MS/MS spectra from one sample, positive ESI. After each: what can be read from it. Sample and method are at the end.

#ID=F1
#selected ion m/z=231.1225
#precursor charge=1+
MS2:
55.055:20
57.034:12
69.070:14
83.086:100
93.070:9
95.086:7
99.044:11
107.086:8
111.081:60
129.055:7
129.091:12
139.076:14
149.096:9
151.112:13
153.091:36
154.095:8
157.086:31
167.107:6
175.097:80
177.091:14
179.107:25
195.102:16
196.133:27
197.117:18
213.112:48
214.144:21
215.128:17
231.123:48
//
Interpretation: Ion C11H19O5+, likely [M+H]+ of C11H18O5; structure open. RT = 127 s.
Ranked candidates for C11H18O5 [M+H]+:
- 8-(oxiran-2-ylmethoxy)-8-oxooctanoic acid, O=C(O)CCCCCCC(=O)OCC1CO1 0.28
- none of these 0.72
Peak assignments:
- 231.123: C11H19O5+ precursor
- 213.112: C11H17O4+ (H2O lost)
- 195.102: C11H15O3+ (2 H2O lost)
- 177.091: C11H13O2+ (3 H2O lost)
- 175.097: C8H15O4+ (C3H4O lost)
- 167.107: C10H15O2+ (CH2O2 + H2O lost)
- 157.086: C8H13O3+ (C3H6O2 lost)
- 153.091: C9H13O2+ (C2H6O3 lost)
- 151.112: C10H15O+ (CH4O4 lost)
- 149.096: C10H13O+ (CH6O4 lost)
- 139.076: C8H11O2+ (C3H8O3 lost)
- 129.091: C7H13O2+
- 129.055: C6H9O3+
- 111.081: C7H11O+
- 107.086: C8H11+
- 99.044: C5H7O2+
- 95.086: C7H11+
- 93.070: C7H9+
- 83.086: C6H11+
- 69.070: C5H9+
- 57.034: C3H5O+
- 55.055: C4H7+

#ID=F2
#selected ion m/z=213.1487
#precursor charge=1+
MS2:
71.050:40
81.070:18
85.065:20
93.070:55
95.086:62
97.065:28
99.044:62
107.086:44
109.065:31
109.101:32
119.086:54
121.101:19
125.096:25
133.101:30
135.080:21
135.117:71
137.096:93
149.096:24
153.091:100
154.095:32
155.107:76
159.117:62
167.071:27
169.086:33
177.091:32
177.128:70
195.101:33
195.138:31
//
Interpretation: Ion C12H21O3+, likely [M+H]+ of C12H20O3; structure open. RT = 131 s.
Peak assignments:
- 195.138: C12H19O2+ (H2O lost)
- 177.128: C12H17O+ (2 H2O lost)
- 169.086: C9H13O3+ (C3H8 lost)
- 159.117: C12H15+ (3 H2O lost)
- 155.107: C9H15O2+ (C3H6O lost)
- 153.091: C9H13O2+ (C3H8O lost)
- 149.096: C10H13O+ (C2H8O2 lost)
- 137.096: C9H13O+ (C3H8O2 lost)
- 135.117: C10H15+ (C2H6O3 lost)
- 135.080: C9H11O+ (C3H10O2 lost)
- 119.086: C9H11+ (C3H10O3 lost)
- 109.101: C8H13+
- 109.065: C7H9O+
- 107.086: C8H11+
- 99.044: C5H7O2+
- 97.065: C6H9O+
- 95.086: C7H11+
- 93.070: C7H9+
- 85.065: C5H9O+
- 81.070: C6H9+
- 71.050: C4H7O+

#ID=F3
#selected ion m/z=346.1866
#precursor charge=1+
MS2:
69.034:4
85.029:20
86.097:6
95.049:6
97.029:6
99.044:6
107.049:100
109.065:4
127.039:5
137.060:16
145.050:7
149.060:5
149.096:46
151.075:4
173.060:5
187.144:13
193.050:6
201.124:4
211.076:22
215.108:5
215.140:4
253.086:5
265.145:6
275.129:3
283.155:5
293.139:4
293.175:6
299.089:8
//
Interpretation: Ion C16H28NO7+, likely [M+NH4]+ of C16H24O7; structure open. RT = 129 s.
Ranked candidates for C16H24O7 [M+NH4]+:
- Rhododendrin, CC(CCc1ccc(O)cc1)OC1OC(CO)C(O)C(O)C1O 0.42
- CC(O)CCc1ccc(OC2OC(CO)C(O)C(O)C2O)cc1 0.19
- CC(CCc1ccc(O)cc1)OC1C(O)C(O)OC(CO)C1O 0.03
- none of these 0.36
Peak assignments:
- 293.139: C16H21O5+ (2 H2O + NH3 lost)
- 283.155: C15H23O5+ (CH5NO2 lost)
- 265.145: C15H21O4+ (CH7NO3 lost)
- 215.108: C14H15O2+
- 173.060: C11H9O2+
- 149.096: C10H13O+
- 149.060: C9H9O2+
- 145.050: C6H9O4+
- 137.060: C8H9O2+
- 127.039: C6H7O3+
- 109.065: C7H9O+
- 107.049: C7H7O+
- 99.044: C5H7O2+
- 97.029: C5H5O2+
- 95.049: C6H7O+
- 85.029: C4H5O2+

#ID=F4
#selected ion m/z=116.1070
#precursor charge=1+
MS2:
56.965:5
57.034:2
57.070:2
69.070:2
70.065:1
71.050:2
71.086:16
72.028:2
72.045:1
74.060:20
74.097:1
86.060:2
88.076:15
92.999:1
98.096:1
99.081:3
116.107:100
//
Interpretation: Ion formula C6H14NO+; adduct and structure open. Class: Fatty Acyls. RT = 125 s.
Peak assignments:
- 116.107: C6H14NO+ precursor
- 99.081: C6H11O+ (NH3 lost)
- 88.076: C4H10NO+ (C2H4 lost)
- 86.060: C4H8NO+ (C2H6 lost)
- 74.060: C3H8NO+ (C3H6 lost)
- 71.086: C5H11+ (CH3NO lost)
- 71.050: C4H7O+ (C2H7N lost)
- 70.065: C4H8N+ (C2H6O lost)
- 69.070: C5H9+ (CH5NO lost)
- 57.070: C4H9+ (C2H5NO lost)
- 57.034: C3H5O+ (C3H9N lost)

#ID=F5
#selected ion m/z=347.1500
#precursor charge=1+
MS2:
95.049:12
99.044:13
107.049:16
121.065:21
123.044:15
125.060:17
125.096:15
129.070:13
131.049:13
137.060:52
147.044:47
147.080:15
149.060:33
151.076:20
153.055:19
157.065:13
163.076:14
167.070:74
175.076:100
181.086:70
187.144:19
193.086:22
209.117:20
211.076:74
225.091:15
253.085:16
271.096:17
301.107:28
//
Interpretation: Ion formula C19H23O6+; adduct and structure open. RT = 125 s.
Peak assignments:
- 301.107: C17H17O5+ (C2H6O lost)
- 271.096: C16H15O4+ (C3H8O2 lost)
- 253.085: C16H13O3+ (C3H10O3 lost)
- 225.091: C15H13O2+
- 211.076: C14H11O2+
- 209.117: C12H17O3+
- 193.086: C11H13O3+
- 181.086: C10H13O3+
- 175.076: C11H11O2+
- 167.070: C9H11O3+
- 163.076: C10H11O2+
- 157.065: C11H9O+
- 153.055: C8H9O3+
- 151.076: C9H11O2+
- 149.060: C9H9O2+
- 147.080: C10H11O+
- 147.044: C9H7O2+
- 137.060: C8H9O2+
- 131.049: C9H7O+
- 129.070: C10H9+
- 125.060: C7H9O2+
- 123.044: C7H7O2+
- 121.065: C8H9O+
- 107.049: C7H7O+
- 99.044: C5H7O2+
- 95.049: C6H7O+

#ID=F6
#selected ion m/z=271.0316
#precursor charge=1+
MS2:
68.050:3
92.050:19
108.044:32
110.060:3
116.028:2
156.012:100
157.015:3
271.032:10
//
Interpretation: [M+H]+ of sulfamethizole (C9H10N4O2S2); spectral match. Cc1nnc(NS(=O)(=O)c2ccc(N)cc2)s1. RT = 125 s.
Peak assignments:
- 271.032: C9H11N4O2S2+ precursor
- 156.012: C6H6NO2S+ (piece *S(=O)(=O)c1ccc(N)cc1)
- 116.028: C3H6N3S+
- 110.060: C6H8NO+
- 108.044: C6H6NO+
- 92.050: C6H6N+ (piece *c1ccc(N)cc1)

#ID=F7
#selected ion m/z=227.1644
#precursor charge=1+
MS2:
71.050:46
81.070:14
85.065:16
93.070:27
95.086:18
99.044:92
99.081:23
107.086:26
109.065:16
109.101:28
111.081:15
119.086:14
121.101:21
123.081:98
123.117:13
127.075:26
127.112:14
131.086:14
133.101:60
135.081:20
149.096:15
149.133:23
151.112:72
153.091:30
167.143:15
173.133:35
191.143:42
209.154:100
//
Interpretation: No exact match. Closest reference: 7-methylidene-10-oxo-4-propan-2-ylundec-5-enoic acid, C=C(C=CC(CCC(=O)O)C(C)C)CCC(C)=O ([M+H]+ 253.1798), shifted by -26.0157 (-C2H2). So [M+H]+ of C13H22O3. Treat the relationship as a lead only. RT = 129 s.
Peak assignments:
- 209.154: C13H21O2+ (H2O lost)
- 191.143: C13H19O+ (2 H2O lost)
- 173.133: C13H17+ (3 H2O lost)
- 167.143: C11H19O+ (C2H4O2 lost)
- 153.091: C9H13O2+ (C4H10O lost)
- 151.112: C10H15O+ (C3H8O2 lost)
- 149.133: C11H17+ (C2H6O3 lost)
- 149.096: C10H13O+ (C3H10O2 lost)
- 131.086: C10H11+ (C3H12O3 lost)
- 127.112: C8H15O+
- 127.075: C7H11O2+
- 123.117: C9H15+
- 119.086: C9H11+
- 111.081: C7H11O+
- 109.101: C8H13+
- 109.065: C7H9O+
- 107.086: C8H11+
- 99.044: C5H7O2+
- 95.086: C7H11+
- 93.070: C7H9+
- 85.065: C5H9O+
- 81.070: C6H9+
- 71.050: C4H7O+

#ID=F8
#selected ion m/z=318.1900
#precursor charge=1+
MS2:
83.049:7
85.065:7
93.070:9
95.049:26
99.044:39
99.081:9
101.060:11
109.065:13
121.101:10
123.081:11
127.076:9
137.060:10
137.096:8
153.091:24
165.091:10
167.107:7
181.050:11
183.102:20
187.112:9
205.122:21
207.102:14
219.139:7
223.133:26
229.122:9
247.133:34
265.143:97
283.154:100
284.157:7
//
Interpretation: Ion C15H28NO6+, likely [M+NH4]+ of C15H24O6; structure open. RT = 127 s.
Peak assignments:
- 283.154: C15H23O5+ (H2O + NH3 lost)
- 265.143: C15H21O4+ (2 H2O + NH3 lost)
- 247.133: C15H19O3+ (H9NO3 lost)
- 229.122: C15H17O2+ (H11NO4 lost)
- 223.133: C13H19O3+ (C2H9NO3 lost)
- 219.139: C14H19O2+ (CH9NO4 lost)
- 207.102: C12H15O3+
- 205.122: C13H17O2+
- 187.112: C13H15O+
- 183.102: C10H15O3+
- 167.107: C10H15O2+
- 165.091: C10H13O2+
- 153.091: C9H13O2+
- 137.096: C9H13O+
- 137.060: C8H9O2+
- 127.076: C7H11O2+
- 109.065: C7H9O+
- 101.060: C5H9O2+
- 99.081: C6H11O+
- 99.044: C5H7O2+
- 95.049: C6H7O+
- 93.070: C7H9+
- 85.065: C5H9O+
- 83.049: C5H7O+

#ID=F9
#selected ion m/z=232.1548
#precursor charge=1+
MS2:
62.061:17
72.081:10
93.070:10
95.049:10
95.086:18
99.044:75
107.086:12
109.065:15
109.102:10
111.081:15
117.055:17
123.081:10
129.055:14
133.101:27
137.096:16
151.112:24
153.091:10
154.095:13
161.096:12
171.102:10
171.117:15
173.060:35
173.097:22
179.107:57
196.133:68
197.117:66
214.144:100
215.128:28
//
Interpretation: Ion formula C11H22NO4+; adduct and structure open. RT = 131 s.
Peak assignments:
- 215.128: C11H19O4+ (NH3 lost)
- 214.144: C11H20NO3+ (H2O lost)
- 197.117: C11H17O3+ (H2O + NH3 lost)
- 196.133: C11H18NO2+ (2 H2O lost)
- 179.107: C11H15O2+ (2 H2O + NH3 lost)
- 171.102: C9H15O3+ (C2H7NO lost)
- 161.096: C11H13O+ (H9NO3 lost)
- 153.091: C9H13O2+ (C2H9NO2 lost)
- 151.112: C10H15O+ (CH7NO3 lost)
- 137.096: C9H13O+ (C2H9NO3 lost)
- 129.055: C6H9O3+
- 117.055: C5H9O3+
- 111.081: C7H11O+
- 109.102: C8H13+
- 109.065: C7H9O+
- 107.086: C8H11+
- 99.044: C5H7O2+
- 95.086: C7H11+
- 95.049: C6H7O+
- 93.070: C7H9+

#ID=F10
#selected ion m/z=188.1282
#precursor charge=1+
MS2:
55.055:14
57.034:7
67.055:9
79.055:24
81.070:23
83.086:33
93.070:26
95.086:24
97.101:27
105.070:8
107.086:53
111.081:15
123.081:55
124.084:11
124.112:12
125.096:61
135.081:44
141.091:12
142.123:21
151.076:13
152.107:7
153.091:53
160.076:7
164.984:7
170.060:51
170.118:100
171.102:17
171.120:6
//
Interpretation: Ion formula C9H18NO3+; adduct and structure open. RT = 127 s.
Peak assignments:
- 171.102: C9H15O3+ (NH3 lost)
- 170.118: C9H16NO2+ (H2O lost)
- 153.091: C9H13O2+ (H2O + NH3 lost)
- 152.107: C9H14NO+ (2 H2O lost)
- 141.091: C8H13O2+ (CH5NO lost)
- 135.081: C9H11O+ (2 H2O + NH3 lost)
- 111.081: C7H11O+ (C2H7NO2 lost)
- 107.086: C8H11+ (CH7NO3 lost)
- 105.070: C8H9+ (CH9NO3 lost)
- 97.101: C7H13+ (C2H5NO3 lost)
- 95.086: C7H11+ (C2H7NO3 lost)
- 93.070: C7H9+ (C2H9NO3 lost)
- 83.086: C6H11+
- 81.070: C6H9+
- 79.055: C6H7+
- 67.055: C5H7+
- 57.034: C3H5O+
- 55.055: C4H7+

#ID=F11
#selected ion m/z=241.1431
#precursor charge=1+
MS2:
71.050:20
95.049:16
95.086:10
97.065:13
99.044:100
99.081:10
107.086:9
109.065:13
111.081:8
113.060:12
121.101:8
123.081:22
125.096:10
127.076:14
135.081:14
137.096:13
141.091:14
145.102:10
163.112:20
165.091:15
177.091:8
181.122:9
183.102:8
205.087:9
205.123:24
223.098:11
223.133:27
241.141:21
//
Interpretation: Ion formula C13H21O4+; adduct and structure open. RT = 130 s.
Ranked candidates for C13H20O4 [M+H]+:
- tridecane-2,5,8,11-tetrone, CCC(=O)CCC(=O)CCC(=O)CCC(C)=O 0.10
- tridecane-2,5,8,12-tetrone, CC(=O)CCCC(=O)CCC(=O)CCC(C)=O 0.06
- tridecane-2,5,9,12-tetrone, CC(=O)CCC(=O)CCCC(=O)CCC(C)=O 0.06
- none of these 0.78
Peak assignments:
- 223.133: C13H19O3+ (H2O lost)
- 205.123: C13H17O2+ (2 H2O lost)
- 183.102: C10H15O3+ (C3H6O lost)
- 181.122: C11H17O2+ (C2H4O2 lost)
- 177.091: C11H13O2+ (C2H8O2 lost)
- 165.091: C10H13O2+ (C3H8O2 lost)
- 163.112: C11H15O+ (C2H6O3 lost)
- 145.102: C11H13+ (C2H8O4 lost)
- 141.091: C8H13O2+
- 137.096: C9H13O+
- 135.081: C9H11O+
- 127.076: C7H11O2+
- 113.060: C6H9O2+
- 111.081: C7H11O+
- 109.065: C7H9O+
- 107.086: C8H11+
- 99.081: C6H11O+
- 99.044: C5H7O2+
- 97.065: C6H9O+
- 95.086: C7H11+
- 95.049: C6H7O+
- 71.050: C4H7O+

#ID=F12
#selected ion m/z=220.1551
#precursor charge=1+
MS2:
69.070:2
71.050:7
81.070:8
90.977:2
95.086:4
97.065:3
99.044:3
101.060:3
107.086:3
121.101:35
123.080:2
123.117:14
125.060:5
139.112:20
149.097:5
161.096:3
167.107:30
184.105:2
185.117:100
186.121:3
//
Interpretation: Ion C10H22NO4+, likely [M+NH4]+ of C10H18O4; structure open. RT = 129 s.
Peak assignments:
- 185.117: C10H17O3+ (H2O + NH3 lost)
- 167.107: C10H15O2+ (2 H2O + NH3 lost)
- 149.097: C10H13O+ (H9NO3 lost)
- 139.112: C9H15O+ (CH7NO3 lost)
- 125.060: C7H9O2+ (C3H13NO2 lost)
- 123.117: C9H15+ (CH7NO4 lost)
- 81.070: C6H9+
- 71.050: C4H7O+

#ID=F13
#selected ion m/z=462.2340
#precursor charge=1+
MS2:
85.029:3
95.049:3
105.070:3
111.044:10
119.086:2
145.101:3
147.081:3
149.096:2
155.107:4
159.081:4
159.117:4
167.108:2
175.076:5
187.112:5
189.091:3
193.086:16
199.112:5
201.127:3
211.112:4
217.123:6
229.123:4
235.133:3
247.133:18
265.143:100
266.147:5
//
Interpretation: Ion C21H36NO10+, likely [M+NH4]+ of C21H32O10; structure open. Class: Prenol lipids. RT = 126 s.
Ranked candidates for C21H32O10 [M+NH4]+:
- dihydrophaseic acid 4-O-glucoside, CC(C=CC1(O)C2(C)COC1(C)CC(OC1OC(CO)C(O)C(O)C1O)C2)=CC(=O)O 0.27
- CC1C2(OC3OC(CO)C(O)C(O)C3O)CC34CC(=O)OC3(CC(O)C4C)C1(C)CO2 0.05
- none of these 0.68
Peak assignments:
- 265.143: C15H21O4+
- 247.133: C15H19O3+
- 229.123: C15H17O2+
- 217.123: C14H17O2+
- 211.112: C15H15O+
- 199.112: C14H15O+
- 193.086: C11H13O3+
- 187.112: C13H15O+
- 175.076: C11H11O2+
- 155.107: C9H15O2+
- 111.044: C6H7O2+

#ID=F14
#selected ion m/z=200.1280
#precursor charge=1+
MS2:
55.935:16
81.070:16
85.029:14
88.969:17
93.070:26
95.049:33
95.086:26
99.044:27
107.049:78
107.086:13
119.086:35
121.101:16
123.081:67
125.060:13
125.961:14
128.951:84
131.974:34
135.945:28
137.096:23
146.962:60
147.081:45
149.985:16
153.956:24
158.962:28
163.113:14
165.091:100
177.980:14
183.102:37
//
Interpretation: Ion C10H18NO3+, likely [M+NH4]+ of C10H14O3; structure open. RT = 128 s.
Peak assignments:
- 183.102: C10H15O3+ (NH3 lost)
- 165.091: C10H13O2+ (H2O + NH3 lost)
- 147.081: C10H11O+ (2 H2O + NH3 lost)
- 137.096: C9H13O+ (CH5NO2 lost)
- 125.060: C7H9O2+ (C3H9NO lost)
- 119.086: C9H11+ (CH7NO3 lost)
- 107.086: C8H11+ (C2H7NO3 lost)
- 107.049: C7H7O+ (C3H11NO2 lost)
- 99.044: C5H7O2+
- 95.086: C7H11+
- 95.049: C6H7O+
- 93.070: C7H9+
- 85.029: C4H5O2+
- 81.070: C6H9+

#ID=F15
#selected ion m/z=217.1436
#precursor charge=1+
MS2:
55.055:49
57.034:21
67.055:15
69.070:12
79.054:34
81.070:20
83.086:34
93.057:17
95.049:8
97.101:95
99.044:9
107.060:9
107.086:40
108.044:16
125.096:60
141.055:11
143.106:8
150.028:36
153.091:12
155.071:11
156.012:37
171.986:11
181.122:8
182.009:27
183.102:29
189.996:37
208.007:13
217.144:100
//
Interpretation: Ion formula C11H21O4+; adduct and structure open. RT = 129 s.
Ranked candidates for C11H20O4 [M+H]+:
- Dimethyl azelate, COC(=O)CCCCCCCC(=O)OC 0.25
- azelaic acid monoethyl ester, CCOC(=O)CCCCCCCC(=O)O 0.12
- COC(=O)CC1CCC(C)C(C(C)O)O1 0.08
- none of these 0.55
Peak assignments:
- 217.144: C11H21O4+ precursor
- 183.102: C10H15O3+ (CH6O lost)
- 181.122: C11H17O2+ (2 H2O lost)
- 155.071: C8H11O3+ (C3H10O lost)
- 153.091: C9H13O2+ (C2H8O2 lost)
- 143.106: C8H15O2+ (C3H6O2 lost)
- 107.086: C8H11+
- 99.044: C5H7O2+
- 97.101: C7H13+
- 95.049: C6H7O+
- 83.086: C6H11+
- 81.070: C6H9+
- 79.054: C6H7+
- 69.070: C5H9+
- 67.055: C5H7+
- 57.034: C3H5O+
- 55.055: C4H7+

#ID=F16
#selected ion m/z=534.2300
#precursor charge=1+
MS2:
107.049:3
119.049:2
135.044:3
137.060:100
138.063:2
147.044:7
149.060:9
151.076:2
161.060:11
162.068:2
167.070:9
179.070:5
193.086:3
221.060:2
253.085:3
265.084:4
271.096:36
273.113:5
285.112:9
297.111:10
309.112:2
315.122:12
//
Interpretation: Ion C27H36NO10+, likely [M+NH4]+ of C27H32O10; structure open. Class: Dibenzylbutane lignans. RT = 131 s.
Ranked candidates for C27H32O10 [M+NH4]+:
- COc1cc(C(O)C(CO)Oc2ccc(C(O)C(CO)c3ccc(O)c(OC)c3)cc2OC)ccc1O 0.44
- COc1cc(C(O)C(CO)Oc2ccc(C(O)C(CO)Oc3ccccc3OC)cc2OC)ccc1O 0.06
- none of these 0.50
Peak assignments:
- 315.122: C18H19O5+
- 297.111: C18H17O4+
- 285.112: C17H17O4+
- 273.113: C16H17O4+
- 271.096: C16H15O4+
- 179.070: C10H11O3+
- 167.070: C9H11O3+
- 161.060: C10H9O2+
- 149.060: C9H9O2+
- 147.044: C9H7O2+
- 137.060: C8H9O2+

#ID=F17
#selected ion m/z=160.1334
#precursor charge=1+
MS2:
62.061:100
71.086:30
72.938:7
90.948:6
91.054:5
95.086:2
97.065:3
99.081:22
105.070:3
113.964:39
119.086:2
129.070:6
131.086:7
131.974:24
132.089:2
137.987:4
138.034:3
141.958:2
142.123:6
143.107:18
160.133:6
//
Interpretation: Ion formula C8H18NO2+; adduct and structure open. Class: Organonitrogen compounds. RT = 126 s.
Peak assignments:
- 160.133: C8H18NO2+ precursor
- 143.107: C8H15O2+ (NH3 lost)
- 142.123: C8H16NO+ (H2O lost)
- 99.081: C6H11O+ (C2H7NO lost)
- 71.086: C5H11+ (C3H7NO2 lost)
- 62.061: C2H8NO+ (C6H10O lost)

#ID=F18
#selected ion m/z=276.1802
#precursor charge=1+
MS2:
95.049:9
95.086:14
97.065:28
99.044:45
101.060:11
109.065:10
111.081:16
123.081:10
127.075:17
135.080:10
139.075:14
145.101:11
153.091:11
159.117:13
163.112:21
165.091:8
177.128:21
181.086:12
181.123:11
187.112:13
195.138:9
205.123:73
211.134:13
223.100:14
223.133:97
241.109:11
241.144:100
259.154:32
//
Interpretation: Ion C13H26NO5+, likely [M+NH4]+ of C13H22O5; structure open. RT = 124 s.
Peak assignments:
- 259.154: C13H23O5+ (NH3 lost)
- 241.144: C13H21O4+ (H2O + NH3 lost)
- 223.133: C13H19O3+ (2 H2O + NH3 lost)
- 211.134: C12H19O3+ (CH7NO2 lost)
- 205.123: C13H17O2+ (H9NO3 lost)
- 195.138: C12H19O2+ (CH7NO3 lost)
- 187.112: C13H15O+ (H11NO4 lost)
- 181.123: C11H17O2+ (C2H9NO3 lost)
- 181.086: C10H13O3+ (C3H13NO2 lost)
- 177.128: C12H17O+ (CH9NO4 lost)
- 165.091: C10H13O2+
- 163.112: C11H15O+
- 159.117: C12H15+
- 145.101: C11H13+
- 139.075: C8H11O2+
- 135.080: C9H11O+
- 127.075: C7H11O2+
- 111.081: C7H11O+
- 109.065: C7H9O+
- 101.060: C5H9O2+
- 99.044: C5H7O2+
- 97.065: C6H9O+
- 95.086: C7H11+
- 95.049: C6H7O+

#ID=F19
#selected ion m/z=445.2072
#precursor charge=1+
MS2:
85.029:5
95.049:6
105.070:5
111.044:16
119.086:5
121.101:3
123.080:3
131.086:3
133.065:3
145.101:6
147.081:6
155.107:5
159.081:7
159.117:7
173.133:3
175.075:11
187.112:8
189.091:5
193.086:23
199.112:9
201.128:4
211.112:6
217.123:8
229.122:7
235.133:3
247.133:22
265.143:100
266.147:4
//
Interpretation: Level 2: C21H32O10 | [M+H]+ | CC(C=CC1(O)C2(C)COC1(C)CC(OC1OC(CO)C(O)C(O)C1O)C2)=CC(=O)O Stereochemistry is not determined. Belongs to Prenol lipids. RT = 125 s.
Peak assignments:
- 265.143: C15H21O4+
- 247.133: C15H19O3+
- 229.122: C15H17O2+
- 217.123: C14H17O2+
- 211.112: C15H15O+
- 201.128: C14H17O+
- 199.112: C14H15O+
- 193.086: C11H13O3+
- 189.091: C12H13O2+
- 187.112: C13H15O+
- 175.075: C11H11O2+
- 173.133: C13H17+
- 159.117: C12H15+
- 159.081: C11H11O+
- 147.081: C10H11O+
- 145.101: C11H13+
- 133.065: C9H9O+
- 131.086: C10H11+
- 119.086: C9H11+
- 111.044: C6H7O2+
- 105.070: C8H9+
- 95.049: C6H7O+
- 85.029: C4H5O2+

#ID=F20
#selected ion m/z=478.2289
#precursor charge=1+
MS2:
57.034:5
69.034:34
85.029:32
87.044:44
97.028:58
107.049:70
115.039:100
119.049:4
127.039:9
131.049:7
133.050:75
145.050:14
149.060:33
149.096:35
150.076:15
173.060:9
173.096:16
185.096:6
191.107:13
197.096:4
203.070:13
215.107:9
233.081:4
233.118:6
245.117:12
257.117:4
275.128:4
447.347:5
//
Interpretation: Level 2: C21H32O11 | [M+NH4]+ | C(OC1OCC(O)(CO)C1O)C1OC(OC(C)CCc2ccc(O)cc2)C(O)C(O)C1O No standard was run, so an isomer is possible. Compound class: Lipids and lipid-like molecules / Fatty Acyls. RT = 129 s.
Peak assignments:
- 245.117: C15H17O3+
- 233.118: C14H17O3+
- 233.081: C13H13O4+
- 215.107: C14H15O2+
- 203.070: C12H11O3+
- 197.096: C14H13O+
- 191.107: C12H15O2+
- 185.096: C13H13O+
- 173.096: C12H13O+
- 173.060: C11H9O2+
- 150.076: C5H12NO4+
- 149.096: C10H13O+
- 149.060: C9H9O2+
- 145.050: C6H9O4+
- 133.050: C5H9O4+
- 131.049: C9H7O+
- 127.039: C6H7O3+
- 119.049: C8H7O+
- 115.039: C5H7O3+
- 107.049: C7H7O+
- 97.028: C5H5O2+
- 87.044: C4H7O2+
- 85.029: C4H5O2+
- 69.034: C4H5O+
- 57.034: C3H5O+

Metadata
Species: Homo sapiens
Acquired on: Q Exactive
Study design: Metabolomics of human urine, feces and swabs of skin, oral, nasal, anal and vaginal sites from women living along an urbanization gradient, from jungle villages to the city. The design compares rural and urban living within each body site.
Sample: extract: ethanol-water (9:1); clinical group: healthy; method: C18 positive ESI, Q Exactive; material: vagina
Project: Amerindians UrbanizationGradient
Keywords: feces, urine, skin, urban
Repository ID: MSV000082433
